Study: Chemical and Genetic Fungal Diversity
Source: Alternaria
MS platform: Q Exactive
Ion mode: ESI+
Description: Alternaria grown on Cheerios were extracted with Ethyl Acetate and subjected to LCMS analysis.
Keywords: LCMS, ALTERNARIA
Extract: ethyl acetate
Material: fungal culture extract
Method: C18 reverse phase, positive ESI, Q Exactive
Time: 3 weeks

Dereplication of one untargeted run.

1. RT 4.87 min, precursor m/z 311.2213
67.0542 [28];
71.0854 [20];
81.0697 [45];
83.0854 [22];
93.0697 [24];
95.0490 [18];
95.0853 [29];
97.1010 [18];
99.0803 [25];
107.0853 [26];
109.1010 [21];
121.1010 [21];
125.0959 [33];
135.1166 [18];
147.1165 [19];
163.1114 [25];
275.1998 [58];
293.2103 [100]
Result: Ion formula C18H31O4+; adduct and structure open.
Peak assignments: 67.0542 C5H7+; 71.0854 C5H11+; 81.0697 C6H9+; 83.0854 C6H11+; 93.0697 C7H9+; 95.0490 C6H7O+; 95.0853 C7H11+; 97.1010 C7H13+; 99.0803 C6H11O+; 107.0853 C8H11+; 109.1010 C8H13+; 125.0959 C8H13O+; 135.1166 C10H15+; 147.1165 C11H15+; 163.1114 C11H15O+; 275.1998 C18H27O2+ loss of 2 H2O; 293.2103 C18H29O3+ loss of H2O

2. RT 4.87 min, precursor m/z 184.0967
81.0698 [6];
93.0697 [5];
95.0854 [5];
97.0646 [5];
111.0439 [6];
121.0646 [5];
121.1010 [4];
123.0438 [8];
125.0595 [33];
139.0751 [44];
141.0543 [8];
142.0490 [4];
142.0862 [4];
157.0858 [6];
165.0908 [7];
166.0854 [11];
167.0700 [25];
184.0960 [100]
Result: Ion formula C9H14NO3+; adduct and structure open.
Peak assignments: 81.0698 C6H9+; 93.0697 C7H9+ loss of C2H5NO3; 95.0854 C7H11+ loss of C2H3NO3; 97.0646 C6H9O+ loss of C3H5NO2; 111.0439 C6H7O2+ loss of C3H7NO; 121.0646 C8H9O+ loss of CH5NO2; 123.0438 C7H7O2+ loss of C2H7NO; 125.0595 C7H9O2+ loss of C2H5NO; 139.0751 C8H11O2+ loss of CH3NO; 141.0543 C7H9O3+ loss of C2H5N; 142.0490 C6H8NO3+ loss of C3H6; 142.0862 C7H12NO2+ loss of C2H2O; 157.0858 C8H13O3+ loss of HCN; 166.0854 C9H12NO2+ loss of H2O; 167.0700 C9H11O3+ loss of NH3; 184.0960 C9H14NO3+ (precursor)

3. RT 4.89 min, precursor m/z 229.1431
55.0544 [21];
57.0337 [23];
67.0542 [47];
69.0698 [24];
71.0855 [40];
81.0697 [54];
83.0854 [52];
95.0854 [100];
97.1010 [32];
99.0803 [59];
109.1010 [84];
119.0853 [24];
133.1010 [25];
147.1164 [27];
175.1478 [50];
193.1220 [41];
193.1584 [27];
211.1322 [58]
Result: C12H21O4+; most likely C12H20O4 as [M+H]+. No structure assigned.
Structure candidates for C12H20O4 [M+H]+, most likely first: 9,12-Dioxo-dodecanoic acid, O=CCCC(=O)CCCCCCCC(=O)O (17%); 7-(3-hydroxy-6-oxabicyclo[3.1.0]hexan-2-yl)heptanoic acid, O=C(O)CCCCCCC1C(O)CC2OC21 (4%); something else (79%)
Peak assignments: 55.0544 C4H7+; 57.0337 C3H5O+; 67.0542 C5H7+; 69.0698 C5H9+; 71.0855 C5H11+; 81.0697 C6H9+; 83.0854 C6H11+; 95.0854 C7H11+; 97.1010 C7H13+; 99.0803 C6H11O+; 109.1010 C8H13+; 119.0853 C9H11+; 133.1010 C10H13+ loss of C2H8O4; 147.1164 C11H15+ loss of CH6O4; 193.1220 C12H17O2+ loss of 2 H2O; 211.1322 C12H19O3+ loss of H2O

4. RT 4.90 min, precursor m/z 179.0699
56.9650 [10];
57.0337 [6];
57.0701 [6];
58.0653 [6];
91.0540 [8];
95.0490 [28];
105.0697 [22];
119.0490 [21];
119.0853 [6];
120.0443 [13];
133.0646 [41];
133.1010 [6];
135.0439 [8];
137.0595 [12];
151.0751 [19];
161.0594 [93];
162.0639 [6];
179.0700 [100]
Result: C10H11O3+; most likely C10H10O3 as [M+H]+. No structure assigned.
Peak assignments: 57.0337 C3H5O+; 91.0540 C7H7+ loss of C3H4O3; 95.0490 C6H7O+ loss of C4H4O2; 105.0697 C8H9+ loss of C2H2O3; 119.0490 C8H7O+ loss of C2H4O2; 133.0646 C9H9O+ loss of CH2O2; 135.0439 C8H7O2+ loss of C2H4O; 137.0595 C8H9O2+ loss of C2H2O; 151.0751 C9H11O2+ loss of CO; 161.0594 C10H9O2+ loss of H2O; 179.0700 C10H11O3+ (precursor)

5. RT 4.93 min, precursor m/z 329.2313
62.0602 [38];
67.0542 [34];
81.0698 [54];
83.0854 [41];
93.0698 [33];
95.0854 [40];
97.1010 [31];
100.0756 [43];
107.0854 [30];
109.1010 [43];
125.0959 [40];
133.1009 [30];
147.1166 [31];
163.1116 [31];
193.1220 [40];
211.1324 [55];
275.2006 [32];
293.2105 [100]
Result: Ion formula C18H33O5+; adduct and structure open.
Peak assignments: 67.0542 C5H7+; 81.0698 C6H9+; 83.0854 C6H11+; 93.0698 C7H9+; 95.0854 C7H11+; 97.1010 C7H13+; 107.0854 C8H11+; 109.1010 C8H13+; 125.0959 C8H13O+; 133.1009 C10H13+; 147.1166 C11H15+; 163.1116 C11H15O+; 211.1324 C12H19O3+; 275.2006 C18H27O2+ loss of 3 H2O; 293.2105 C18H29O3+ loss of 2 H2O

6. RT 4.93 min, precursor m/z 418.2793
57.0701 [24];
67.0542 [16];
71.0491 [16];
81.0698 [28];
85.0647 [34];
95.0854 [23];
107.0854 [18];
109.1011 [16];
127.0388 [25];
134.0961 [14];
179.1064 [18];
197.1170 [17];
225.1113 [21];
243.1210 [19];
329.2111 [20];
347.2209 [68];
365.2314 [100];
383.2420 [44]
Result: C21H40NO7+; most likely C21H36O7 as [M+NH4]+. No structure assigned.
Peak assignments: 57.0701 C4H9+; 67.0542 C5H7+; 71.0491 C4H7O+; 81.0698 C6H9+; 85.0647 C5H9O+; 95.0854 C7H11+; 107.0854 C8H11+; 109.1011 C8H13+; 127.0388 C6H7O3+; 179.1064 C11H15O2+; 197.1170 C11H17O3+; 225.1113 C12H17O4+; 329.2111 C21H29O3+ loss of H11NO4; 347.2209 C21H31O4+ loss of H9NO3; 365.2314 C21H33O5+ loss of 2 H2O + NH3; 383.2420 C21H35O6+ loss of H2O + NH3

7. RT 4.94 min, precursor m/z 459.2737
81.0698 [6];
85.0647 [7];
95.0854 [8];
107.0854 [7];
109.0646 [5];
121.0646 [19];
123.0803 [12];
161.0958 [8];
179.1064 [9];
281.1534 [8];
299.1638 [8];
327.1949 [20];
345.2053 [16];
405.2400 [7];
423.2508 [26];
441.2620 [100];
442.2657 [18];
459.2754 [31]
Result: Ion formula C27H39O6+; adduct and structure open.
Peak assignments: 81.0698 C6H9+; 85.0647 C5H9O+; 95.0854 C7H11+; 107.0854 C8H11+; 109.0646 C7H9O+; 121.0646 C8H9O+; 123.0803 C8H11O+; 161.0958 C11H13O+; 179.1064 C11H15O2+; 281.1534 C19H21O2+; 299.1638 C19H23O3+; 327.1949 C21H27O3+; 345.2053 C21H29O4+; 441.2620 C27H37O5+ loss of H2O; 459.2754 C27H39O6+ (precursor)

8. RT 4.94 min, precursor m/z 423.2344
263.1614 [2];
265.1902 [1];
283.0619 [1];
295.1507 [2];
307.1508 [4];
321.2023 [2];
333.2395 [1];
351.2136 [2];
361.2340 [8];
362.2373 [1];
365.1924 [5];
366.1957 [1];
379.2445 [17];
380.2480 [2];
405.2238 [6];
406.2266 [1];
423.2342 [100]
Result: C21H36NaO7+; most likely C21H36O7 as [M+Na]+. No structure assigned.
Structure candidates for C21H36O7 [M+Na]+, most likely first: CCC1OC(=O)C(C)C(O)C(C)C(=O)C(C)(O)CC(C)C(=O)C(C)C(O)C1C (8%); CCC1OC(=O)C(C)C(O)C(C)C2OC3(OC1(C)C(O)C3C)C(C)CC2(C)O (5%); CCC1OC(=O)C(C)C(O)C(C)C(O)C2(C)CC(C)C3(O2)OC1(C)C(O)C3C (4%); CCC1OC(=O)C(C)C(O)C(C)C(O)C(C)CC2(CO2)C(=O)C(C)C(O)C1C (in silico) (4%); CCC1OC(=O)C(C)C(O)C(C)C(O)C2(CO2)CC(C)C(=O)C(C)C(O)C1C (in silico) (3%); something else (76%)
Peak assignments: 263.1614 C14H24NaO3+; 295.1507 C14H24NaO5+; 307.1508 C15H24NaO5+; 321.2023 C17H30NaO4+; 333.2395 C19H34NaO3+ loss of C2H2O4; 351.2136 C18H32NaO5+ loss of C3H4O2; 361.2340 C20H34NaO4+ loss of CH2O3; 365.1924 C18H30NaO6+ loss of C3H6O; 379.2445 C20H36NaO5+ loss of CO2; 405.2238 C21H34NaO6+ loss of H2O; 423.2342 C21H36NaO7+ (precursor)
